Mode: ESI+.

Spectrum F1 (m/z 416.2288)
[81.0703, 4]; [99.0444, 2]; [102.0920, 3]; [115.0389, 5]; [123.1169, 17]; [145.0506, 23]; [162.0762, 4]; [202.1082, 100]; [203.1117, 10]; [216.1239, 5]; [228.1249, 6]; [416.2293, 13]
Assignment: Likely formula C20H33NO8 ([M+H]+, ion C20H34NO8+). Estimated probability 0.94. Retention time: 2.9 min.
Ranked candidates for C20H33NO8 [M+H]+: COC(=O)CCC(=O)OC1CC(C)(C)N(CCOC(=O)CCC(=O)O)C(C)(C)C1 (in silico), p=0.21; other, p=0.79
Peak formulas, by exact mass: 416.2293: precursor; 228.1249: C11H18NO4+; 216.1239: C10H18NO4+; 202.1082: C9H16NO4+; 145.0506: C6H9O4+; 123.1169: C9H15+; 115.0389: C5H7O3+; 81.0703: C6H9+

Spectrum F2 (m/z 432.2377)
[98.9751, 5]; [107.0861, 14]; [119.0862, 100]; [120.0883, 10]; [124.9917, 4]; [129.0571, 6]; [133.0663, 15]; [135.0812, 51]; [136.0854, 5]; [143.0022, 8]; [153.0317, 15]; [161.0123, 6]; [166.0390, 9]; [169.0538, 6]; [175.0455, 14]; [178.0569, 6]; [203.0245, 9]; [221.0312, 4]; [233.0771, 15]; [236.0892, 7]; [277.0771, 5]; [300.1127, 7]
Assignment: The ion is C24H34NO6+. Estimated probability 0.94. Retention time: 5.8 min.
Peak formulas, by exact mass: 135.0812: C9H11O+; 133.0663: C9H9O+; 119.0862: C9H11+; 107.0861: C8H11+

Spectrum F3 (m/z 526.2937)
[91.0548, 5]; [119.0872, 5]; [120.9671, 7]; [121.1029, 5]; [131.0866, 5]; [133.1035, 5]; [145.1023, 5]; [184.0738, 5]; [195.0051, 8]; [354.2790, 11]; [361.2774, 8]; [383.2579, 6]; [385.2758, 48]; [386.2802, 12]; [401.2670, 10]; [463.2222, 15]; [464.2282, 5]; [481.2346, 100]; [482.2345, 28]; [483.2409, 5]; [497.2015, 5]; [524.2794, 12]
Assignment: [M+H]+ of LPE 22:6, C27H44NO7P (rule-based lipid annotation). Retention time: 6.2 min.
Peak formulas, by exact mass: 482.2345: C24H37NO7P+ (loss of C3H8); 481.2346: C25H38O7P+ (loss of C2H7N); 385.2758: C25H37O3+; 361.2774: C23H37O3+; 195.0051: C5H8O6P+; 145.1023: C11H13+; 131.0866: C10H11+; 121.1029: C9H13+; 119.0872: C9H11+; 91.0548: C7H7+

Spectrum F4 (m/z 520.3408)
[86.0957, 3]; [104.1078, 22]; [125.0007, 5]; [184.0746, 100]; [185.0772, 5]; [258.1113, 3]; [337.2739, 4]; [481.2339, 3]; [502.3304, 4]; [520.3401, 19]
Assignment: Lipid: LPC 18:2 (C26H50NO7P, [M+H]+). Retention time: 6.2 min.
Peak formulas, by exact mass: 520.3401: precursor; 502.3304: C26H49NO6P+ (loss of H2O); 184.0746: C5H15NO4P+; 125.0007: C2H6O4P+; 104.1078: C5H14NO+

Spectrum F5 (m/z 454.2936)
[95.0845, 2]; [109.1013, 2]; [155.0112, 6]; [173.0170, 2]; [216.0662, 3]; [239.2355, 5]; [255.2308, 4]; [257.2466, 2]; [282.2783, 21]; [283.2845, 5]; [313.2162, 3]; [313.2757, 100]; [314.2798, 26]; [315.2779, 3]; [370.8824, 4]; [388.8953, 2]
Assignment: [M+H]+ of LPE 16:0, C21H44NO7P (rule-based lipid annotation). Branching and the place of the chain on the backbone are not determined. Retention time: 6.3 min.
Peak formulas, by exact mass: 313.2757: C19H37O3+; 282.2783: C18H36NO+; 155.0112: C3H8O5P+

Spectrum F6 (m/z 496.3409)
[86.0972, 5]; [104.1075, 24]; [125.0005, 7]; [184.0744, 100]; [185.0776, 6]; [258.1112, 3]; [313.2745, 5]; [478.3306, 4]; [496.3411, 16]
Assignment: Level 3: LPC 16:0 | C24H50NO7P | [M+H]+. Retention time: 6.4 min.
Peak formulas, by exact mass: 496.3411: precursor; 313.2745: C19H37O3+; 184.0744: C5H15NO4P+; 125.0005: C2H6O4P+; 104.1075: C5H14NO+; 86.0972: C5H12N+

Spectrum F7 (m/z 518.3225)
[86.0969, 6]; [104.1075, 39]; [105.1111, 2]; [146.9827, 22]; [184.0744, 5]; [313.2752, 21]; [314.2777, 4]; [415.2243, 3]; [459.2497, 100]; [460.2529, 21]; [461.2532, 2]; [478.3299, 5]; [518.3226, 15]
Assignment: Level 3: C24H50NO7P | [M+Na]+ | LPC 16:0 or isomer. Retention time: 6.4 min.
Peak formulas, by exact mass: 518.3226: precursor; 459.2497: C21H41NaO7P+ (loss of C3H9N); 415.2243: C19H37NaO6P+; 313.2752: C19H37O3+; 146.9827: C2H5NaO4P+; 104.1075: C5H14NO+; 86.0969: C5H12N+

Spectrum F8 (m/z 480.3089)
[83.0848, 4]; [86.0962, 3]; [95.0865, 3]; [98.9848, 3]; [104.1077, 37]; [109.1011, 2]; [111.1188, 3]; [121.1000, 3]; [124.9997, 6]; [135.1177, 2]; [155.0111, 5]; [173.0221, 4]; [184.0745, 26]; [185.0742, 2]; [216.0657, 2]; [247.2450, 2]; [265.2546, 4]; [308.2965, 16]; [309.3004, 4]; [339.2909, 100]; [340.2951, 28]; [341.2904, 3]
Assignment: The ion is C23H47NO7P+. Estimated probability 1.00. Retention time: 6.5 min.
Peak formulas, by exact mass: 339.2909: C21H39O3+; 308.2965: C20H38NO+; 184.0745: C5H15NO4P+; 173.0221: C3H10O6P+; 155.0111: C3H8O5P+; 124.9997: C2H6O4P+; 104.1077: C5H14NO+

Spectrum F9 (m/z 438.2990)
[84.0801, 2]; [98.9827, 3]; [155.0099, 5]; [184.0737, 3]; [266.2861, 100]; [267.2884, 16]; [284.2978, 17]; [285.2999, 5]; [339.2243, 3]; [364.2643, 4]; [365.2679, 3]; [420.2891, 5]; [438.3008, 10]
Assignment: [M+H]+ of LPE O-16:1, C21H44NO6P; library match, given at the level the spectrum supports. Retention time: 6.5 min.
Peak formulas, by exact mass: 438.3008: precursor; 420.2891: C21H43NO5P+ (loss of H2O); 284.2978: C18H38NO+; 266.2861: C18H36N+; 155.0099: C3H8O5P+; 84.0801: C5H10N+

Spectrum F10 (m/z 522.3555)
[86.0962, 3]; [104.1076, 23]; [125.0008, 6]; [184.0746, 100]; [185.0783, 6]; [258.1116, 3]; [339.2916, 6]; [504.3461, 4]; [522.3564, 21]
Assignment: Level 3: LPC 18:1 | C26H52NO7P | [M+H]+. Retention time: 6.5 min.
Peak formulas, by exact mass: 522.3564: precursor; 339.2916: C21H39O3+; 184.0746: C5H15NO4P+; 125.0008: C2H6O4P+; 104.1076: C5H14NO+

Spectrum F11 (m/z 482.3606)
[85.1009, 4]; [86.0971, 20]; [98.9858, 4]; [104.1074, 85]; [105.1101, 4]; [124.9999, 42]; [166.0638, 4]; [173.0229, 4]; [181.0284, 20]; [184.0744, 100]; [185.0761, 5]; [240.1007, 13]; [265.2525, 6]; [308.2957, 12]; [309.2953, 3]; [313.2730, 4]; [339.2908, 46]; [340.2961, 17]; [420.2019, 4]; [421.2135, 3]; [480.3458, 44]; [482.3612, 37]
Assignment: Level 3: C24H52NO6P | [M+H]+ | LPC O-16:0 or isomer. Retention time: 6.6 min.
Peak formulas, by exact mass: 482.3612: precursor; 184.0744: C5H15NO4P+; 166.0638: C5H13NO3P+; 124.9999: C2H6O4P+; 104.1074: C5H14NO+; 98.9858: H4O4P+; 86.0971: C5H12N+

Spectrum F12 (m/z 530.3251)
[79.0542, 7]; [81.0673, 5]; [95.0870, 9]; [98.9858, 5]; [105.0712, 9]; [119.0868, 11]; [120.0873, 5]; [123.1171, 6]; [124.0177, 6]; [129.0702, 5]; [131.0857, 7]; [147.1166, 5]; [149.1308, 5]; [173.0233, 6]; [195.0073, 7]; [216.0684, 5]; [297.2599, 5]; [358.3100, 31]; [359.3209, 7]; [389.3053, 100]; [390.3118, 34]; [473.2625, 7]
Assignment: Lipid: LPE 22:4 (C27H48NO7P, [M+H]+). Retention time: 6.6 min.
Peak formulas, by exact mass: 389.3053: C25H41O3+; 297.2599: C22H33+; 216.0684: C12H10NO3+; 147.1166: C11H15+; 131.0857: C10H11+; 129.0702: C10H9+; 123.1171: C9H15+; 119.0868: C9H11+; 105.0712: C8H9+; 98.9858: H4O4P+; 95.0870: C7H11+; 79.0542: C6H7+

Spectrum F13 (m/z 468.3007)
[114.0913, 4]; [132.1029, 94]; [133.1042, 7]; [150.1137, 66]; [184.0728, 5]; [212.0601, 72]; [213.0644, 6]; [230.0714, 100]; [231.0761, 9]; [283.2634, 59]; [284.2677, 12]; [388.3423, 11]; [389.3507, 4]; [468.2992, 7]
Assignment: Likely formula C22H45NO7S ([M+H]+, ion C22H46NO7S+). Estimated probability 0.94. Retention time: 6.9 min.
Ranked candidates for C22H45NO7S [M+H]+: CCCCCCCCCCCCCCCC(=O)OCCN(CCO)CCOS(=O)(=O)O (in silico), p=0.22; other, p=0.78
Peak formulas, by exact mass: 468.2992: precursor; 388.3423: C22H46NO4+ (loss of SO3); 283.2634: C18H35O2+; 230.0714: C6H16NO6S+; 212.0601: C6H14NO5S+; 150.1137: C6H16NO3+; 132.1029: C6H14NO2+; 114.0913: C6H12NO+

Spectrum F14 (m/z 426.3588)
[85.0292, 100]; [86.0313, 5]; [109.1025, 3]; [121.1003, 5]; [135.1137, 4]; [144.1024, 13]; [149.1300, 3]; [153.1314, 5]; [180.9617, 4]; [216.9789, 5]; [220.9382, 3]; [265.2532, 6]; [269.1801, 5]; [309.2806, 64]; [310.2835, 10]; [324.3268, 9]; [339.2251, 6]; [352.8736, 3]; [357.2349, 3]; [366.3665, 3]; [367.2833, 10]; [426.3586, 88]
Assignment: [M+H]+ of CAR 18:1, C25H47NO4 (rule-based lipid annotation). Retention time: 7.0 min.
Peak formulas, by exact mass: 426.3586: precursor; 367.2833: C22H39O4+ (loss of C3H9N); 324.3268: C21H42NO+; 309.2806: C20H37O2+; 265.2532: C18H33O+; 144.1024: C7H14NO2+; 85.0292: C4H5O2+

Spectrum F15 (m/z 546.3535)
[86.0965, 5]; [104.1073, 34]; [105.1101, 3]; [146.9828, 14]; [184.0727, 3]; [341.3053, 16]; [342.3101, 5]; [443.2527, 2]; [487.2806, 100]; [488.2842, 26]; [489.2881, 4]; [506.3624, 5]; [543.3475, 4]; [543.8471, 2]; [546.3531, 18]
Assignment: [M+Na]+ of LPC 18:0, C26H54NO7P; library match, given at the level the spectrum supports. Branching and the place of the chain on the backbone are not determined. Retention time: 7.0 min.
Peak formulas, by exact mass: 546.3531: precursor; 487.2806: C23H45NaO7P+ (loss of C3H9N); 341.3053: C21H41O3+; 146.9828: C2H5NaO4P+; 104.1073: C5H14NO+; 86.0965: C5H12N+

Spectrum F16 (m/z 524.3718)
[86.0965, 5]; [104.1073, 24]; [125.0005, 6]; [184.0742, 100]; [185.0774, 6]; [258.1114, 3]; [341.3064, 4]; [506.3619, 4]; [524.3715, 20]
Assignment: Fragments are those of a lysophosphatidylcholine. Mass fits LPC 18:0, C26H54NO7P, as [M+H]+. Retention time: 7.0 min.
Peak formulas, by exact mass: 524.3715: precursor; 506.3619: C26H53NO6P+ (loss of H2O); 341.3064: C21H41O3+; 184.0742: C5H15NO4P+; 125.0005: C2H6O4P+; 104.1073: C5H14NO+; 86.0965: C5H12N+

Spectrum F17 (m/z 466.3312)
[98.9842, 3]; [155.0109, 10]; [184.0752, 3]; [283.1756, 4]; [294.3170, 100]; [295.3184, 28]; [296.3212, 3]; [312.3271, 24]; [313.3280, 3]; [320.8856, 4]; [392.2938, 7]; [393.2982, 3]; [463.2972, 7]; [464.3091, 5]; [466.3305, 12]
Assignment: Likely formula C23H48NO6P ([M+H]+, ion C23H49NO6P+). Class: Glycerophospholipids. Estimated probability 0.98. Retention time: 7.1 min.
Ranked candidates for C23H48NO6P [M+H]+: CCCCCCCCC=CCCCCCCCCNCCOP(=O)(O)OCC(O)CO (in silico), p=0.09; other, p=0.91
Peak formulas, by exact mass: 466.3305: precursor; 392.2938: C20H43NO4P+ (loss of C3H6O2); 312.3271: C20H42NO+; 294.3170: C20H40N+; 155.0109: C3H8O5P+

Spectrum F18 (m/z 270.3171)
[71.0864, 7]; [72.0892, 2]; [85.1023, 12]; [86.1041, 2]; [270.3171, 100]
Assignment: The ion is C18H40N+. Estimated probability 1.00. Retention time: 7.2 min.
Peak formulas, by exact mass: 270.3171: precursor; 85.1023: C6H13+; 71.0864: C5H11+

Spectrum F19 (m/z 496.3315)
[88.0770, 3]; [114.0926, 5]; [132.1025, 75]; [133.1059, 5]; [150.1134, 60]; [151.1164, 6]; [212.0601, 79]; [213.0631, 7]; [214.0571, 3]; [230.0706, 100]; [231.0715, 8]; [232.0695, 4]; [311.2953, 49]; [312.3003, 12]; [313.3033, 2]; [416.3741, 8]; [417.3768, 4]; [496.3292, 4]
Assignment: Likely formula C24H49NO7S ([M+H]+, ion C24H50NO7S+). Estimated probability 0.93. Retention time: 7.5 min.
Ranked candidates for C24H49NO7S [M+H]+: CCCCCCCCCCCCCCCCCC(=O)OCCN(CCO)CCOS(=O)(=O)O (in silico), p=0.21; other, p=0.79
Peak formulas, by exact mass: 496.3292: precursor; 416.3741: C24H50NO4+ (loss of SO3); 311.2953: C20H39O2+; 230.0706: C6H16NO6S+; 212.0601: C6H14NO5S+; 150.1134: C6H16NO3+; 132.1025: C6H14NO2+; 114.0926: C6H12NO+

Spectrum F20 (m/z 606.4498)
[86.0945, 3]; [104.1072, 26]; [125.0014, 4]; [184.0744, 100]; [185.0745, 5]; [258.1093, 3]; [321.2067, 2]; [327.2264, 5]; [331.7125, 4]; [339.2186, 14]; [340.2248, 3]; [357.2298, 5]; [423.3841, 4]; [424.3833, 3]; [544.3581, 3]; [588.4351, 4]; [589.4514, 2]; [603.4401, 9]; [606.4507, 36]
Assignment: [M+H]+ of LPC 24:1, C32H64NO7P (rule-based lipid annotation). Retention time: 8.4 min.
Peak formulas, by exact mass: 606.4507: precursor; 184.0744: C5H15NO4P+; 104.1072: C5H14NO+

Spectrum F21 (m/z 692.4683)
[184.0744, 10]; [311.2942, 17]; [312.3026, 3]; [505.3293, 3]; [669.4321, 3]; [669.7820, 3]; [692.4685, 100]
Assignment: The ion is best explained as C39H67NO7P+. Retention time: 8.6 min.
Peak formulas, by exact mass: 692.4685: precursor; 505.3293: C26H50O7P+; 311.2942: C20H39O2+; 184.0744: C5H15NO4P+

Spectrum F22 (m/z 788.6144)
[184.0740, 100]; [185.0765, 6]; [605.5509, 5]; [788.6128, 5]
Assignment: Level 3: PC 36:1 | C44H86NO8P | [M+H]+. Retention time: 8.7 min.
Peak formulas, by exact mass: 788.6128: precursor; 605.5509: C39H73O4+; 184.0740: C5H15NO4P+

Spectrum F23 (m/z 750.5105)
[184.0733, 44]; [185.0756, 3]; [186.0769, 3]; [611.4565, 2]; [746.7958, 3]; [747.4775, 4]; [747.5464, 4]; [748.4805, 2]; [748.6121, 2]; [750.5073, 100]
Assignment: PC 34:6, C42H72NO8P, [M+H]+; phosphatidylcholine by its class-specific fragments. Retention time: 9.1 min.
Peak formulas, by exact mass: 750.5073: precursor; 184.0733: C5H15NO4P+

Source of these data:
Species: Mus musculus
MS platform: impact
Preparation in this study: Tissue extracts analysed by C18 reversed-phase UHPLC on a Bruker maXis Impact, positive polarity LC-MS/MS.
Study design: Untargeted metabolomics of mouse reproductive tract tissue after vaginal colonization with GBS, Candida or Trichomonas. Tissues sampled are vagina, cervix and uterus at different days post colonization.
Material: vagina
Method: C18 RP-UHPLC positive maXis Impact
Treatment: Trichomonas colonization
